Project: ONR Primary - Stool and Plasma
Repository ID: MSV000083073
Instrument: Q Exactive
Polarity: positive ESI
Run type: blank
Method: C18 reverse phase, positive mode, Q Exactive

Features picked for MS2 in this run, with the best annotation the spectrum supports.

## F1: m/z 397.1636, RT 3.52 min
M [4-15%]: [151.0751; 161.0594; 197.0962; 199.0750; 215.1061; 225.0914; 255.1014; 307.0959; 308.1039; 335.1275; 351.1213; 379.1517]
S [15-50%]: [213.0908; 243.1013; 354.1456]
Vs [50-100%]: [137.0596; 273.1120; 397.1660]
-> Composition C23H25O6+; not identified further.
Peak formulas, by exact mass: 397.1660 precursor; 335.1275 C21H19O4+; 273.1120 C16H17O4+; 255.1014 C16H15O3+; 243.1013 C15H15O3+; 225.0914 C15H13O2+; 215.1061 C14H15O2+; 213.0908 C14H13O2+; 199.0750 C13H11O2+; 197.0962 C14H13O+; 161.0594 C10H9O2+; 151.0751 C9H11O2+; 137.0596 C8H9O2+

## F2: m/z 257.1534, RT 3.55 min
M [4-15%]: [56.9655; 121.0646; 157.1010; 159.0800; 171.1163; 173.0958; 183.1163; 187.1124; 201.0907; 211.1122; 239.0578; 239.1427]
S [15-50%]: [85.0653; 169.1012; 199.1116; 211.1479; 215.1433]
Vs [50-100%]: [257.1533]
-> Composition C17H21O2+; not identified further.
Peak formulas, by exact mass: 257.1533 precursor; 239.1427 C17H19O+; 215.1433 C15H19O+; 211.1479 C16H19+; 211.1122 C15H15O+; 201.0907 C13H13O2+; 199.1116 C14H15O+; 187.1124 C13H15O+; 183.1163 C14H15+; 173.0958 C12H13O+; 171.1163 C13H15+; 169.1012 C13H13+; 159.0800 C11H11O+; 157.1010 C12H13+; 121.0646 C8H9O+; 85.0653 C5H9O+

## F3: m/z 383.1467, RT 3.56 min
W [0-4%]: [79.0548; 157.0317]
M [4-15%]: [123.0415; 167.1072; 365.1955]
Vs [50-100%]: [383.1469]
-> Composition C20H24NaO6+; not identified further.
Chance of each structure for C20H24O6 [M+Na]+: C=C(CC(OC(=O)C(C)=CC)C1C(=C)C(=O)OC1C=C(C)C=O)C(C)=O, p=0.12; other, p=0.88
Peak formulas, by exact mass: 383.1469 precursor; 167.1072 C10H15O2+; 123.0415 C5H8NaO2+; 79.0548 C6H7+
